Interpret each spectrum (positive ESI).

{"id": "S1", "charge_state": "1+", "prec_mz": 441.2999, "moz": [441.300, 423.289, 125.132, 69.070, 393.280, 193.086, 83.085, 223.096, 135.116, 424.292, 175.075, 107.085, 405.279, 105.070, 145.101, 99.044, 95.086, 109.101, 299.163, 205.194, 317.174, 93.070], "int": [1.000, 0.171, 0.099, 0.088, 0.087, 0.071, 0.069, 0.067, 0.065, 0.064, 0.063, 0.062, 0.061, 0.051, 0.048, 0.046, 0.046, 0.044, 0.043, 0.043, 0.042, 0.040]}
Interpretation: Composition C28H41O4+; not identified further. (p = 1.00). Retention time: 9.0 min.
Peak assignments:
69.070: C5H9+
83.085: C6H11+
93.070: C7H9+
95.086: C7H11+
99.044: C5H7O2+
105.070: C8H9+
107.085: C8H11+
109.101: C8H13+
125.132: C9H17+
135.116: C10H15+
145.101: C11H13+
175.075: C11H11O2+
193.086: C11H13O3+
205.194: C15H25+
223.096: C12H15O4+
299.163: C19H23O3+
317.174: C19H25O4+
393.280: C27H37O2+ (CH4O2 lost)
405.279: C28H37O2+ (2 H2O lost)
423.289: C28H39O3+ (H2O lost)
441.300: precursor

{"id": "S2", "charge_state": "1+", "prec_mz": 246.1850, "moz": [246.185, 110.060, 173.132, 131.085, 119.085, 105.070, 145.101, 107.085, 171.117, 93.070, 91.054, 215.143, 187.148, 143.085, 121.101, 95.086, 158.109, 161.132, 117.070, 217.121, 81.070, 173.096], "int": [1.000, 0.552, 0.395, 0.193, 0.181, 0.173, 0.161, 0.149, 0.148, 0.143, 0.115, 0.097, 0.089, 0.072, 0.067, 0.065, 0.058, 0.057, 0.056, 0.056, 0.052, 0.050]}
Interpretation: Composition C16H24NO+; not identified further. (p = 0.95). Retention time: 9.2 min.
Peak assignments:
81.070: C6H9+
91.054: C7H7+
93.070: C7H9+
95.086: C7H11+
105.070: C8H9+
107.085: C8H11+
110.060: C6H8NO+
117.070: C9H9+
119.085: C9H11+
121.101: C9H13+
131.085: C10H11+
143.085: C11H11+
145.101: C11H13+
158.109: C12H14+•
161.132: C12H17+ (C4H7NO lost)
171.117: C13H15+ (C3H9NO lost)
173.096: C12H13O+ (C4H11N lost)
173.132: C13H17+ (C3H7NO lost)
187.148: C14H19+ (C2H5NO lost)
215.143: C15H19O+ (CH5N lost)
246.185: precursor

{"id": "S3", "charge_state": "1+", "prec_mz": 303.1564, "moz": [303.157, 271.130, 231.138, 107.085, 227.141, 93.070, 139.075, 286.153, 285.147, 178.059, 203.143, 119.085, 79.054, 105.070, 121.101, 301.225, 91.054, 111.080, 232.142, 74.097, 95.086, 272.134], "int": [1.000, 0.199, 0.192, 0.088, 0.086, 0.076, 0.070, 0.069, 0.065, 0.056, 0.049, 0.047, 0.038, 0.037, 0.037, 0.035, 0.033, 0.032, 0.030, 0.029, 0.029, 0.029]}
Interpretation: Likely formula C16H24O4 ([M+Na]+, ion C16H24NaO4+). (p = 0.94). Retention time: 9.2 min.
Peak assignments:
79.054: C6H7+
91.054: C7H7+
93.070: C7H9+
95.086: C7H11+
105.070: C8H9+
107.085: C8H11+
111.080: C7H11O+
119.085: C9H11+
121.101: C9H13+
139.075: C8H11O2+
203.143: C14H19O+
227.141: C14H20NaO+ (C2H4O3 lost)
231.138: C15H19O2+ (CH5NaO2 lost)
271.130: C15H20NaO3+ (CH4O lost)
286.153: C16H23NaO3+•
303.157: precursor

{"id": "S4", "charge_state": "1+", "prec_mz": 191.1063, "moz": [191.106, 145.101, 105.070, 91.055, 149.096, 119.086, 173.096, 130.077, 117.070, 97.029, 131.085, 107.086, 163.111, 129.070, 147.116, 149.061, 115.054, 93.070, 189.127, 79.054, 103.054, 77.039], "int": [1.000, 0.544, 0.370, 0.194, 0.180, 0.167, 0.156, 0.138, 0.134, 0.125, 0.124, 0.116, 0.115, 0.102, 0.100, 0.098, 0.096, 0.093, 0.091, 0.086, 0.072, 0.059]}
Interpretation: Level 3: C12H14O2 | [M+H]+ | CCC=Cc1oc(O)c2c1CCC=C2 or isomer. Retention time: 9.2 min.
Peak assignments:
79.054: C6H7+
91.055: C7H7+
93.070: C7H9+ (C5H6O2 lost)
103.054: C8H7+ (C4H8O2 lost)
105.070: C8H9+ (C4H6O2 lost)
107.086: C8H11+ (C4H4O2 lost)
115.054: C9H7+ (C3H8O2 lost)
117.070: C9H9+ (C3H6O2 lost)
119.086: C9H11+ (C3H4O2 lost)
129.070: C10H9+ (C2H6O2 lost)
130.077: C10H10+•
131.085: C10H11+ (C2H4O2 lost)
145.101: C11H13+ (CH2O2 lost)
149.061: C9H9O2+ (C3H6 lost)
163.111: C11H15O+ (CO lost)
173.096: C12H13O+ (H2O lost)
191.106: precursor

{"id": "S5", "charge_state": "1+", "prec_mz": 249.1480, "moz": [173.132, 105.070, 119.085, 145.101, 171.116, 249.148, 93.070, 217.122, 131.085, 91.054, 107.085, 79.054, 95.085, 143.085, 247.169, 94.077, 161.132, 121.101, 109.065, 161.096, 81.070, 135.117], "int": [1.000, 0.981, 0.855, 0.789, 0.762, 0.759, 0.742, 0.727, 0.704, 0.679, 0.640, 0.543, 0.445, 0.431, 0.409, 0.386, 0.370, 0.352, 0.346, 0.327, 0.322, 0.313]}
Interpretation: Likely formula C15H20O3 ([M+H]+, ion C15H21O3+). (p = 0.82). Retention time: 9.3 min.
Peak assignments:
79.054: C6H7+
81.070: C6H9+
91.054: C7H7+
93.070: C7H9+
95.085: C7H11+
105.070: C8H9+
107.085: C8H11+
109.065: C7H9O+
119.085: C9H11+
121.101: C9H13+
131.085: C10H11+
135.117: C10H15+
143.085: C11H11+
145.101: C11H13+
161.096: C11H13O+ (C4H8O2 lost)
161.132: C12H17+ (C3H4O3 lost)
171.116: C13H15+ (C2H6O3 lost)
173.132: C13H17+ (C2H4O3 lost)
217.122: C14H17O2+ (CH4O lost)
249.148: precursor

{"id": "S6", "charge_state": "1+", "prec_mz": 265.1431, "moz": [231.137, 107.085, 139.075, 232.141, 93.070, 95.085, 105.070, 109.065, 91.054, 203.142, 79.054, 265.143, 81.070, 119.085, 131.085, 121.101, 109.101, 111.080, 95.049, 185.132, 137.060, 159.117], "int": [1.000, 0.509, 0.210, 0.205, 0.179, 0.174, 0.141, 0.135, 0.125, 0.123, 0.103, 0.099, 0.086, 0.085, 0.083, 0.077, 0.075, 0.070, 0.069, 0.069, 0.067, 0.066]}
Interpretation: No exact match. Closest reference: parthenolide, C=C1C(=O)OC2C1CCC(C)=CCCC1(C)OC21 ([M+H]+ 249.1485), shifted by +15.9949 (+O). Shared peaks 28, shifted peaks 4. So [M+H]+ of C15H20O4. The formula is firmer than the structure. Retention time: 9.3 min.
Peak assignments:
79.054: C6H7+
81.070: C6H9+
91.054: C7H7+
93.070: C7H9+
95.049: C6H7O+
95.085: C7H11+
105.070: C8H9+
107.085: C8H11+
109.065: C7H9O+
109.101: C8H13+
111.080: C7H11O+
119.085: C9H11+
121.101: C9H13+
131.085: C10H11+
137.060: C8H9O2+
139.075: C8H11O2+
159.117: C12H15+
185.132: C14H17+ (CH4O4 lost)
203.142: C14H19O+ (CH2O3 lost)
265.143: precursor

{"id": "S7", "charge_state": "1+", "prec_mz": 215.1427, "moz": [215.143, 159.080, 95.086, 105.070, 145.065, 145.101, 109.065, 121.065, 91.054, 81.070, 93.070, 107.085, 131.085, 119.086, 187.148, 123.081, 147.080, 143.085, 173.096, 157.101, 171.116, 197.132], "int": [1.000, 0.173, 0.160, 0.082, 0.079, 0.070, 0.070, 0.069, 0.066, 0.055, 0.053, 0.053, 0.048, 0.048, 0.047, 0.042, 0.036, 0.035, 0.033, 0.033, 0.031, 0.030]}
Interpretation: Composition C15H19O+; not identified further. (p = 1.00). Retention time: 9.3 min.
Peak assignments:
81.070: C6H9+
91.054: C7H7+
93.070: C7H9+
95.086: C7H11+
105.070: C8H9+
107.085: C8H11+
109.065: C7H9O+
119.086: C9H11+ (C6H8O lost)
121.065: C8H9O+ (C7H10 lost)
123.081: C8H11O+ (C7H8 lost)
131.085: C10H11+ (C5H8O lost)
143.085: C11H11+ (C4H8O lost)
145.065: C10H9O+ (C5H10 lost)
145.101: C11H13+ (C4H6O lost)
147.080: C10H11O+ (C5H8 lost)
157.101: C12H13+ (C3H6O lost)
159.080: C11H11O+ (C4H8 lost)
171.116: C13H15+ (C2H4O lost)
173.096: C12H13O+ (C3H6 lost)
187.148: C14H19+ (CO lost)
197.132: C15H17+ (H2O lost)
215.143: precursor

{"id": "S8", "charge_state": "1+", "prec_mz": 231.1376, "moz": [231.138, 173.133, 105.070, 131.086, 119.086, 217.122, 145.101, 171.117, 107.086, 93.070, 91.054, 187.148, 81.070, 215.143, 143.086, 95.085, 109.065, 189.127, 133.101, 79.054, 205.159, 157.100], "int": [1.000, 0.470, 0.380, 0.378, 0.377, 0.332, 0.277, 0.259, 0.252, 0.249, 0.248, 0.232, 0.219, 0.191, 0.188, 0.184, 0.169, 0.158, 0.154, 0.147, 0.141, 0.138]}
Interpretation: Composition C15H19O2+; not identified further. (p = 1.00) Possibly an in-source product of S6. Retention time: 9.3 min.
Peak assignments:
79.054: C6H7+
81.070: C6H9+
91.054: C7H7+
93.070: C7H9+
95.085: C7H11+
105.070: C8H9+
107.086: C8H11+
109.065: C7H9O+
119.086: C9H11+
131.086: C10H11+
133.101: C10H13+ (C5H6O2 lost)
143.086: C11H11+ (C4H8O2 lost)
145.101: C11H13+ (C4H6O2 lost)
157.100: C12H13+ (C3H6O2 lost)
171.117: C13H15+ (C2H4O2 lost)
173.133: C13H17+ (C2H2O2 lost)
187.148: C14H19+ (CO2 lost)
189.127: C13H17O+ (C2H2O lost)
217.122: C14H17O2+ (CH2 lost)
231.138: precursor

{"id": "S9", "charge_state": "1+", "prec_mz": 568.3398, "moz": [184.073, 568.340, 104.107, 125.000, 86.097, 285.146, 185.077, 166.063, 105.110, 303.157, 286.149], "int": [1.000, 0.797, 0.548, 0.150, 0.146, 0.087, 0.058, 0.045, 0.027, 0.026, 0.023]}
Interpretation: [M+H]+ of LPC 22:6, C30H50NO7P (rule-based lipid annotation). Retention time: 9.4 min.
Peak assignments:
86.097: C5H12N+
104.107: C5H14NO+
125.000: C2H6O4P+
166.063: C5H13NO3P+
184.073: C5H15NO4P+
285.146: C11H26O6P+
568.340: precursor

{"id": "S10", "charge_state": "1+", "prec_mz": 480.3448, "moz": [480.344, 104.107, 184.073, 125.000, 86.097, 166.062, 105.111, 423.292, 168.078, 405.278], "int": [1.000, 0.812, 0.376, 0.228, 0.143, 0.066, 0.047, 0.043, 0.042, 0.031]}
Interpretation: Composition C24H51NO6P+; not identified further. Likely class: Glycerophospholipids. (p = 1.00). Retention time: 9.5 min.
Peak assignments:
86.097: C5H12N+
104.107: C5H14NO+
125.000: C2H6O4P+
166.062: C5H13NO3P+
168.078: C5H15NO3P+
184.073: C5H15NO4P+
480.344: precursor

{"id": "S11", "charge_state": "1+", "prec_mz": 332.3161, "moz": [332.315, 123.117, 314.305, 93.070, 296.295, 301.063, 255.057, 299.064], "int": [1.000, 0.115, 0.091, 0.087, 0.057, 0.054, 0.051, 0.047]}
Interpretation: Composition C19H42NO3+; not identified further. (p = 0.95). Retention time: 9.5 min.
Peak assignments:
93.070: C7H9+
123.117: C9H15+
296.295: C19H38NO+ (2 H2O lost)
314.305: C19H40NO2+ (H2O lost)
332.315: precursor

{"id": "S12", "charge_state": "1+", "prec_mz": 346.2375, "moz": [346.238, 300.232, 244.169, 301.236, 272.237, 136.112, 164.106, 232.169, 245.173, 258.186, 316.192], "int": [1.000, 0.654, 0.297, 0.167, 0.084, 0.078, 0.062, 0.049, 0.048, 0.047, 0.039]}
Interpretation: Likely formula C21H31NO3 ([M+H]+, ion C21H32NO3+). (p = 0.94). Retention time: 9.6 min.
Peak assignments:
136.112: C9H14N+
164.106: C10H14NO+
232.169: C15H22NO+
244.169: C16H22NO+
258.186: C17H24NO+ (C4H8O2 lost)
272.237: C19H30N+ (C2H2O3 lost)
300.232: C20H30NO+ (CH2O2 lost)
346.238: precursor

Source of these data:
Species: Verongula (sponge)
This injection: method: C18 reversed phase, positive ESI, Bruker ImpactII Qq-TOF; material: frozen sponge tissue; extract: dichloromethane-methanol (1:1)
Project: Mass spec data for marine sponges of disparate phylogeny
